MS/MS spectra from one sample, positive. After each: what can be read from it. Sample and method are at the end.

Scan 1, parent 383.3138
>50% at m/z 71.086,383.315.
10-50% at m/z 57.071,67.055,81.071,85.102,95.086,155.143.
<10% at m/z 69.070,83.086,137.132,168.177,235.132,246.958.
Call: Ion formula C23H43O4+; adduct and structure open. Class: Glycerolipids. May be an in-source fragment. Eluted at 7.3 min.
Annotated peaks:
57.071: C4H9+
67.055: C5H7+
69.070: C5H9+
71.086: C5H11+
81.071: C6H9+
85.102: C6H13+
95.086: C7H11+
137.132: C10H17+
155.143: C10H19O+
383.315: C23H43O4+ (precursor)

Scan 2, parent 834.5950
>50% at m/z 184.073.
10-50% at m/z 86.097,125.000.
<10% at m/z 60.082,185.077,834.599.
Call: Level 3: PC 40:6 | C48H84NO8P | [M+H]+. Eluted at 7.3 min.
Annotated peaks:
86.097: C5H12N+
125.000: C2H6O4P+
184.073: C5H15NO4P+
834.599: C48H85NO8P+ (precursor)

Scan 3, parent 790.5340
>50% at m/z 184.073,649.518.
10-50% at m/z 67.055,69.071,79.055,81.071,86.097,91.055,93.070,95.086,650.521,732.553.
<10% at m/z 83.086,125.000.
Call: Ion formula C45H77NO8P+; adduct and structure open. Class: Glycerophospholipids. Eluted at 7.3 min.
Annotated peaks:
67.055: C5H7+
69.071: C5H9+
79.055: C6H7+
81.071: C6H9+
83.086: C6H11+
86.097: C5H12N+
91.055: C7H7+
93.070: C7H9+
95.086: C7H11+
125.000: C2H6O4P+
184.073: C5H15NO4P+

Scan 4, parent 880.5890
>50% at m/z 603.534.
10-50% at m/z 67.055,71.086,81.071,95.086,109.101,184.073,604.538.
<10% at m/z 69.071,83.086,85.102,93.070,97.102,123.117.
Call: Ion formula C45H87NO13P+; adduct and structure open. Class: Glycerophospholipids. Eluted at 7.4 min.
Annotated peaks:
67.055: C5H7+
69.071: C5H9+
71.086: C5H11+
81.071: C6H9+
83.086: C6H11+
85.102: C6H13+
93.070: C7H9+
95.086: C7H11+
97.102: C7H13+
109.101: C8H13+
123.117: C9H15+
184.073: C5H15NO4P+
603.534: C39H71O4+

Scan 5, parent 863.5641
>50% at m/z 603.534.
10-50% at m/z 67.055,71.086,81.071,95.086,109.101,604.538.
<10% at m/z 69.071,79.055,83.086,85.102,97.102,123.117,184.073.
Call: C45H84O13P+; most likely C45H83O13P as [M+H]+. No structure assigned. Class: Glycerophospholipids. Eluted at 7.4 min.
Annotated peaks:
67.055: C5H7+
69.071: C5H9+
71.086: C5H11+
79.055: C6H7+
81.071: C6H9+
83.086: C6H11+
85.102: C6H13+
95.086: C7H11+
97.102: C7H13+
109.101: C8H13+
123.117: C9H15+
603.534: C39H71O4+

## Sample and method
Species: Homo sapiens
Study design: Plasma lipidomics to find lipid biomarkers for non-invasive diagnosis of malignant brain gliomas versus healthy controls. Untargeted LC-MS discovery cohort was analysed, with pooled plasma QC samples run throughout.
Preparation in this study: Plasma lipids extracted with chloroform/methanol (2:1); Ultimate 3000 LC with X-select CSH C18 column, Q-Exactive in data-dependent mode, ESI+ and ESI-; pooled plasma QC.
Material: plasma
Extract: chloroform/methanol (2:1)
Title: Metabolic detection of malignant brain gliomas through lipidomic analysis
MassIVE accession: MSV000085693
